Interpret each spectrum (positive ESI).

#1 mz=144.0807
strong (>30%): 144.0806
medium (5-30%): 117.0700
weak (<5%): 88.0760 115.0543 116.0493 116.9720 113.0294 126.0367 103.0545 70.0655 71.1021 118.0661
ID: The ion is C10H10N+. Estimated probability 1.00. Retention time: 2.4 min.
Peak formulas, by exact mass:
  m/z 103.0545 C8H7+ loss of C2H3N
  m/z 115.0543 C9H7+ loss of CH3N
  m/z 116.0493 C8H6N+ loss of C2H4
  m/z 117.0700 C9H9+ loss of HCN
  m/z 118.0661 C8H8N+ loss of C2H2
  m/z 144.0806 C10H10N+ precursor

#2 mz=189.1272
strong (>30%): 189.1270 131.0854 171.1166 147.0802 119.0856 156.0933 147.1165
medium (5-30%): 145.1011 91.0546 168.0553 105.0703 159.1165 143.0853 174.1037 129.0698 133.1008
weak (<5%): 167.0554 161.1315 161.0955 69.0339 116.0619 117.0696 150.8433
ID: The ion is C13H17O+. Estimated probability 1.00. Retention time: 2.2 min.
Peak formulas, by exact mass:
  m/z 69.0339 C4H5O+
  m/z 91.0546 C7H7+ loss of C6H10O
  m/z 105.0703 C8H9+ loss of C5H8O
  m/z 117.0696 C9H9+ loss of C4H8O
  m/z 119.0856 C9H11+ loss of C4H6O
  m/z 129.0698 C10H9+ loss of C3H8O
  m/z 131.0854 C10H11+ loss of C3H6O
  m/z 133.1008 C10H13+ loss of C3H4O
  m/z 143.0853 C11H11+ loss of C2H6O
  m/z 145.1011 C11H13+ loss of C2H4O
  m/z 147.0802 C10H11O+ loss of C3H6
  m/z 147.1165 C11H15+ loss of C2H2O
  m/z 156.0933 C12H12+•
  m/z 159.1165 C12H15+ loss of CH2O
  m/z 161.0955 C11H13O+ loss of C2H4
  m/z 171.1166 C13H15+ loss of H2O
  m/z 174.1037 C12H14O+•
  m/z 189.1270 C13H17O+ precursor

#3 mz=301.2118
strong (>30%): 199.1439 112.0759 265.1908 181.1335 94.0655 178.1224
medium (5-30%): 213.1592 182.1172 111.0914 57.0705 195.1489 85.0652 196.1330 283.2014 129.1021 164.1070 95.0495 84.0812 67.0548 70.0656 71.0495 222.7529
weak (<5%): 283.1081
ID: Likely formula C15H28N2O4 ([M+H]+, ion C15H29N2O4+). Estimated probability 0.99. Retention time: 2.3 min.
Peak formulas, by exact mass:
  m/z 57.0705 C4H9+
  m/z 67.0548 C5H7+
  m/z 70.0656 C4H8N+
  m/z 71.0495 C4H7O+
  m/z 84.0812 C5H10N+
  m/z 85.0652 C5H9O+
  m/z 94.0655 C6H8N+
  m/z 95.0495 C6H7O+
  m/z 111.0914 C6H11N2+
  m/z 112.0759 C6H10NO+
  m/z 129.1021 C6H13N2O+
  m/z 164.1070 C10H14NO+
  m/z 181.1335 C10H17N2O+
  m/z 182.1172 C10H16NO2+
  m/z 195.1489 C11H19N2O+
  m/z 196.1330 C11H18NO2+
  m/z 199.1439 C10H19N2O2+
  m/z 213.1592 C11H21N2O2+ loss of C4H8O2
  m/z 265.1908 C15H25N2O2+ loss of 2 H2O
  m/z 283.2014 C15H27N2O3+ loss of H2O

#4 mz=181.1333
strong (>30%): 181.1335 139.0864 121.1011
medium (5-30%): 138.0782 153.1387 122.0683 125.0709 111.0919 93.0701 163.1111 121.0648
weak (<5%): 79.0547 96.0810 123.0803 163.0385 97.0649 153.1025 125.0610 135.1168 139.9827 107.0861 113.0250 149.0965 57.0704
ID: Likely formula C10H16N2O ([M+H]+, ion C10H17N2O+). Class: Diazines. Estimated probability 0.91. Retention time: 2.3 min.
Peak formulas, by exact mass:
  m/z 57.0704 C4H9+
  m/z 79.0547 C6H7+
  m/z 93.0701 C7H9+ loss of C3H8N2O
  m/z 96.0810 C6H10N+ loss of C4H7NO
  m/z 97.0649 C6H9O+ loss of C4H8N2
  m/z 107.0861 C8H11+ loss of C2H6N2O
  m/z 111.0919 C6H11N2+ loss of C4H6O
  m/z 121.0648 C8H9O+ loss of C2H8N2
  m/z 121.1011 C9H13+ loss of CH4N2O
  m/z 123.0803 C8H11O+ loss of C2H6N2
  m/z 125.0709 C6H9N2O+ loss of C4H8
  m/z 138.0782 C7H10N2O+•
  m/z 139.0864 C7H11N2O+ loss of C3H6
  m/z 153.1025 C8H13N2O+ loss of C2H4
  m/z 153.1387 C9H17N2+ loss of CO
  m/z 181.1335 C10H17N2O+ precursor

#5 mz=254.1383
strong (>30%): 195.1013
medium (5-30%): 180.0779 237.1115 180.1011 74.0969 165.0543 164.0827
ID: The ion is C13H20NO4+. Estimated probability 0.99. Retention time: 2.3 min.
Peak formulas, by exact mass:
  m/z 74.0969 C4H12N+
  m/z 165.0543 C9H9O3+ loss of C4H11NO
  m/z 180.0779 C10H12O3+•
  m/z 180.1011 C10H14NO2+ loss of C3H6O2
  m/z 195.1013 C11H15O3+ loss of C2H5NO
  m/z 237.1115 C13H17O4+ loss of NH3

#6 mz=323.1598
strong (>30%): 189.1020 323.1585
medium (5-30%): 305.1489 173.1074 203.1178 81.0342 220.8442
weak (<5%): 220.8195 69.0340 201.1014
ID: Likely formula C16H22N2O5 ([M+H]+, ion C16H23N2O5+). Estimated probability 0.98. Retention time: 2.4 min.
Chance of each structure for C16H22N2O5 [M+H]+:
  0.22 Cc1cc2nc(C)c(=O)n(CC(O)C(O)C(O)CO)c2cc1C (in silico)
  0.04 CC1CCn2c(=O)n(CC(O)C(O)C(O)CO)c3cccc1c32
  0.74 other
Peak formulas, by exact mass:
  m/z 69.0340 C4H5O+
  m/z 81.0342 C5H5O+
  m/z 173.1074 C11H13N2+
  m/z 189.1020 C11H13N2O+
  m/z 201.1014 C12H13N2O+
  m/z 203.1178 C12H15N2O+
  m/z 305.1489 C16H21N2O4+ loss of H2O
  m/z 323.1585 C16H23N2O5+ precursor

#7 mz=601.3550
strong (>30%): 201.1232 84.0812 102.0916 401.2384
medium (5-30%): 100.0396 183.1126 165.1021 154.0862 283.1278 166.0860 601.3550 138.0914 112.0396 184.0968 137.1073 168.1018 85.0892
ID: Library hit: deferrioxamine E; C27H48N6O9; [M+H]+; O=C1CCC(=O)N(O)CCCCCNC(=O)CCC(=O)N(O)CCCCCNC(=O)CCC(=O)N(O)CCCCCN1. Regioisomers cannot be ruled out by MS2. Belongs to Phenylpropanoids and polyketides / Macrolactams. Retention time: 2.4 min.
Peak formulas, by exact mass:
  m/z 84.0812 C5H10N+
  m/z 100.0396 C4H6NO2+
  m/z 102.0916 C5H12NO+
  m/z 112.0396 C5H6NO2+
  m/z 137.1073 C8H13N2+
  m/z 138.0914 C8H12NO+
  m/z 154.0862 C8H12NO2+
  m/z 165.1021 C9H13N2O+
  m/z 166.0860 C9H12NO2+
  m/z 168.1018 C9H14NO2+
  m/z 183.1126 C9H15N2O2+
  m/z 184.0968 C9H14NO3+
  m/z 201.1232 C9H17N2O3+
  m/z 283.1278 C11H17N5O4+•
  m/z 601.3550 C27H49N6O9+ precursor

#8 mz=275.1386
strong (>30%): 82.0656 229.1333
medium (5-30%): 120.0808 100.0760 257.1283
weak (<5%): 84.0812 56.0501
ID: Likely formula C15H18N2O3 ([M+H]+, ion C15H19N2O3+). Estimated probability 0.97. Retention time: 2.3 min.
Peak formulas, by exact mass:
  m/z 56.0501 C3H6N+
  m/z 82.0656 C5H8N+
  m/z 84.0812 C5H10N+
  m/z 100.0760 C5H10NO+
  m/z 120.0808 C8H10N+
  m/z 229.1333 C14H17N2O+ loss of CH2O2
  m/z 257.1283 C15H17N2O2+ loss of H2O

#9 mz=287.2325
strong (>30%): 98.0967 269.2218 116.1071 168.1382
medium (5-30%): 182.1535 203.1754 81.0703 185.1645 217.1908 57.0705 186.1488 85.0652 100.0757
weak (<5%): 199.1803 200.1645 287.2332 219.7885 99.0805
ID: Likely formula C15H30N2O3 ([M+H]+, ion C15H31N2O3+). Class: Fatty Acyls. Estimated probability 0.96. Retention time: 2.2 min.
Peak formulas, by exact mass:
  m/z 57.0705 C4H9+
  m/z 81.0703 C6H9+
  m/z 85.0652 C5H9O+
  m/z 98.0967 C6H12N+
  m/z 99.0805 C6H11O+
  m/z 100.0757 C5H10NO+
  m/z 116.1071 C6H14NO+
  m/z 168.1382 C10H18NO+
  m/z 182.1535 C11H20NO+
  m/z 185.1645 C10H21N2O+
  m/z 186.1488 C10H20NO2+
  m/z 199.1803 C11H23N2O+ loss of C4H8O2
  m/z 200.1645 C11H22NO2+ loss of C4H9NO
  m/z 203.1754 C10H23N2O2+ loss of C5H8O
  m/z 217.1908 C11H25N2O2+ loss of C4H6O
  m/z 269.2218 C15H29N2O2+ loss of H2O
  m/z 287.2332 C15H31N2O3+ precursor

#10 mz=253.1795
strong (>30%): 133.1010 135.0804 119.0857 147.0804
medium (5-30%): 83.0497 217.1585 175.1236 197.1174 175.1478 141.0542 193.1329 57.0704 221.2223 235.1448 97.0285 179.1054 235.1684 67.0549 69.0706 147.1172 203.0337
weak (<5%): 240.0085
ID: Likely formula C15H24O3 ([M+H]+, ion C15H25O3+). Estimated probability 0.94. Retention time: 2.3 min.
Peak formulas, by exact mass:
  m/z 57.0704 C4H9+
  m/z 67.0549 C5H7+
  m/z 69.0706 C5H9+
  m/z 83.0497 C5H7O+
  m/z 97.0285 C5H5O2+
  m/z 119.0857 C9H11+
  m/z 133.1010 C10H13+
  m/z 135.0804 C9H11O+
  m/z 141.0542 C7H9O3+
  m/z 147.1172 C11H15+
  m/z 175.1478 C13H19+ loss of C2H6O3
  m/z 197.1174 C11H17O3+ loss of C4H8
  m/z 217.1585 C15H21O+ loss of 2 H2O

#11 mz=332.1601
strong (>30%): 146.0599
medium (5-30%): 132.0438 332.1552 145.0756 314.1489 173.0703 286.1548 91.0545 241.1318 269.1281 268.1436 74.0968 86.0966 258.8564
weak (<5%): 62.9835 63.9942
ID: Likely formula C17H21N3O4 ([M+H]+, ion C17H22N3O4+). Estimated probability 0.96. Retention time: 2.4 min.
Chance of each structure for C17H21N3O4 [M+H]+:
  0.06 CC(C)CC1NC(=O)C2CC3(O)c4ccccc4NC3ON2C1=O (in silico)
  0.05 CC(C)CC1NC(=O)C2(O)CC3(O)c4ccccc4NC3N2C1=O (in silico)
  0.89 other
Peak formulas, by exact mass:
  m/z 74.0968 C4H12N+
  m/z 86.0966 C5H12N+
  m/z 91.0545 C7H7+
  m/z 132.0438 C8H6NO+
  m/z 145.0756 C9H9N2+
  m/z 146.0599 C9H8NO+
  m/z 173.0703 C10H9N2O+
  m/z 241.1318 C12H19NO4+•
  m/z 268.1436 C16H18N3O+ loss of CH2O2 + H2O
  m/z 269.1281 C16H17N2O2+ loss of CH5NO2
  m/z 286.1548 C16H20N3O2+ loss of CH2O2

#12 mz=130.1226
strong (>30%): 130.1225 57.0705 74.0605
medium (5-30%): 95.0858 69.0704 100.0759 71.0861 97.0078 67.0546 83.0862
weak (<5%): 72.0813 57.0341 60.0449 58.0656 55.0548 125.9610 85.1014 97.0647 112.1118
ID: The ion is C7H16NO+. Estimated probability 1.00. Retention time: 2.2 min.
Peak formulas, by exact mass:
  m/z 55.0548 C4H7+ loss of C3H9NO
  m/z 57.0341 C3H5O+ loss of C4H11N
  m/z 57.0705 C4H9+ loss of C3H7NO
  m/z 58.0656 C3H8N+ loss of C4H8O
  m/z 60.0449 C2H6NO+ loss of C5H10
  m/z 67.0546 C5H7+ loss of C2H9NO
  m/z 69.0704 C5H9+ loss of C2H7NO
  m/z 71.0861 C5H11+ loss of C2H5NO
  m/z 72.0813 C4H10N+ loss of C3H6O
  m/z 74.0605 C3H8NO+ loss of C4H8
  m/z 83.0862 C6H11+ loss of CH5NO
  m/z 85.1014 C6H13+ loss of CH3NO
  m/z 95.0858 C7H11+ loss of H2O + NH3
  m/z 100.0759 C5H10NO+ loss of C2H6
  m/z 112.1118 C7H14N+ loss of H2O
  m/z 130.1225 C7H16NO+ precursor

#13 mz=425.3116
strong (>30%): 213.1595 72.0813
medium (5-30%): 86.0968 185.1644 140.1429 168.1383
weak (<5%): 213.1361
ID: The ion is C22H41N4O4+. Class: Carboxylic acids and derivatives. Estimated probability 0.99. Retention time: 2.2 min.
Peak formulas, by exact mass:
  m/z 72.0813 C4H10N+
  m/z 86.0968 C5H12N+
  m/z 140.1429 C9H18N+
  m/z 168.1383 C10H18NO+
  m/z 185.1644 C10H21N2O+
  m/z 213.1595 C11H21N2O2+

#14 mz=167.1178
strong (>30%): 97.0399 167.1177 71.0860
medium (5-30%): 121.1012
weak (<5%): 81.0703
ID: The ion is C9H15N2O+. Estimated probability 0.99. Retention time: 2.2 min.
Peak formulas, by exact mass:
  m/z 71.0860 C5H11+ loss of C4H4N2O
  m/z 81.0703 C6H9+ loss of C3H6N2O
  m/z 97.0399 C4H5N2O+ loss of C5H10
  m/z 167.1177 C9H15N2O+ precursor

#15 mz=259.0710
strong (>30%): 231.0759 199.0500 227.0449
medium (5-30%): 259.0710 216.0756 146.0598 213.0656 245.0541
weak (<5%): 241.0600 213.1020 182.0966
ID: The ion is C13H11N2O4+. Estimated probability 0.99. Retention time: 2.2 min.
Peak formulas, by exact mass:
  m/z 146.0598 C9H8NO+
  m/z 199.0500 C11H7N2O2+ loss of C2H4O2
  m/z 213.0656 C12H9N2O2+ loss of CH2O2
  m/z 227.0449 C12H7N2O3+ loss of CH4O
  m/z 231.0759 C12H11N2O3+ loss of CO
  m/z 241.0600 C13H9N2O3+ loss of H2O
  m/z 259.0710 C13H11N2O4+ precursor

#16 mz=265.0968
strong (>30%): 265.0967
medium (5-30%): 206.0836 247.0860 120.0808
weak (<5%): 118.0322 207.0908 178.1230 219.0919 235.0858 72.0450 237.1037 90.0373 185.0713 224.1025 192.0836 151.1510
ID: Likely formula C16H12N2O2 ([M+H]+, ion C16H13N2O2+). Estimated probability 0.95. Retention time: 2.2 min.
Chance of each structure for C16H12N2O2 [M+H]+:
  0.35 Perlolyrine, OCc1ccc(-c2nccc3c2[nH]c2ccccc23)o1
  0.34 [2-(9H-pyrido[3,4-b]indol-1-yl)furan-3-yl]methanol, OCc1ccoc1-c1nccc2c1[nH]c1ccccc12
  0.09 OCc1ccc(-c2nccc3[nH]c4ccccc4c23)o1
  0.22 other
Peak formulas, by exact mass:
  m/z 72.0450 C3H6NO+
  m/z 185.0713 C11H9N2O+ loss of C5H4O
  m/z 206.0836 C14H10N2+•
  m/z 219.0919 C15H11N2+ loss of CH2O2
  m/z 235.0858 C15H11N2O+ loss of CH2O
  m/z 247.0860 C16H11N2O+ loss of H2O
  m/z 265.0967 C16H13N2O2+ precursor

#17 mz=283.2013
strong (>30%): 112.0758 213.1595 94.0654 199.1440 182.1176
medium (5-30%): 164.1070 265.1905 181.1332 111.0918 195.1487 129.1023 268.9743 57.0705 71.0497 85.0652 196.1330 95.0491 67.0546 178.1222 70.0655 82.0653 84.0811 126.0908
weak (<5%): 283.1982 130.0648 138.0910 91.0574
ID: Ion formula probably C15H27N2O3+. Estimated probability 0.63. Retention time: 2.2 min.
Peak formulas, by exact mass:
  m/z 57.0705 C4H9+
  m/z 67.0546 C5H7+
  m/z 70.0655 C4H8N+
  m/z 71.0497 C4H7O+
  m/z 82.0653 C5H8N+
  m/z 84.0811 C5H10N+
  m/z 85.0652 C5H9O+
  m/z 94.0654 C6H8N+
  m/z 95.0491 C6H7O+
  m/z 111.0918 C6H11N2+
  m/z 112.0758 C6H10NO+
  m/z 126.0908 C7H12NO+
  m/z 129.1023 C6H13N2O+
  m/z 130.0648 C9H8N+
  m/z 138.0910 C8H12NO+
  m/z 164.1070 C10H14NO+
  m/z 178.1222 C11H16NO+
  m/z 181.1332 C10H17N2O+
  m/z 182.1176 C10H16NO2+
  m/z 195.1487 C11H19N2O+ loss of C4H8O2
  m/z 196.1330 C11H18NO2+ loss of C4H9NO
  m/z 199.1440 C10H19N2O2+ loss of C5H8O
  m/z 213.1595 C11H21N2O2+ loss of C4H6O
  m/z 265.1905 C15H25N2O2+ loss of H2O

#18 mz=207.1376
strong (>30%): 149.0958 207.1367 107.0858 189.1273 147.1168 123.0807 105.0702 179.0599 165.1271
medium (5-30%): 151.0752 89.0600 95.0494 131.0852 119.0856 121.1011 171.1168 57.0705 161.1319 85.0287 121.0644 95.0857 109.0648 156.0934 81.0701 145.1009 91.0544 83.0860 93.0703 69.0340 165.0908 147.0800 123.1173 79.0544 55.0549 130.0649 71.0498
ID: Likely formula C13H18O2 ([M+H]+, ion C13H19O2+). Estimated probability 0.76. Retention time: 2.3 min.
Chance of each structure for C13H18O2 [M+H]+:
  0.07 4-Oxo-b-ionone, CC(=O)C=CC1=C(C)C(=O)CCC1(C)C
  0.06 CC1=CCC2(O1)C(C)=CC(=O)CC2(C)C
  0.05 3,5,5-trimethyl-4-[(E)-3-oxobut-1-enyl]cyclohex-3-en-1-one, CC(=O)C=CC1=C(C)CC(=O)CC1(C)C
  0.82 other
Peak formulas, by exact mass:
  m/z 55.0549 C4H7+
  m/z 57.0705 C4H9+
  m/z 69.0340 C4H5O+
  m/z 71.0498 C4H7O+
  m/z 79.0544 C6H7+
  m/z 81.0701 C6H9+
  m/z 83.0860 C6H11+
  m/z 85.0287 C4H5O2+
  m/z 91.0544 C7H7+
  m/z 93.0703 C7H9+
  m/z 95.0494 C6H7O+
  m/z 95.0857 C7H11+
  m/z 105.0702 C8H9+
  m/z 107.0858 C8H11+
  m/z 109.0648 C7H9O+ loss of C6H10O
  m/z 119.0856 C9H11+ loss of C4H8O2
  m/z 121.0644 C8H9O+ loss of C5H10O
  m/z 121.1011 C9H13+ loss of C4H6O2
  m/z 123.0807 C8H11O+ loss of C5H8O
  m/z 123.1173 C9H15+ loss of C4H4O2
  m/z 131.0852 C10H11+ loss of C3H8O2
  m/z 145.1009 C11H13+ loss of C2H6O2
  m/z 147.0800 C10H11O+ loss of C3H8O
  m/z 147.1168 C11H15+ loss of C2H4O2
  m/z 149.0958 C10H13O+ loss of C3H6O
  m/z 151.0752 C9H11O2+ loss of C4H8
  m/z 156.0934 C12H12+•
  m/z 161.1319 C12H17+ loss of CH2O2
  m/z 165.0908 C10H13O2+ loss of C3H6
  m/z 165.1271 C11H17O+ loss of C2H2O
  m/z 171.1168 C13H15+ loss of 2 H2O
  m/z 189.1273 C13H17O+ loss of H2O
  m/z 207.1367 C13H19O2+ precursor

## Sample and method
Sample origin: Streptomyces sp.
Instrument: Q Exactive HF
Study: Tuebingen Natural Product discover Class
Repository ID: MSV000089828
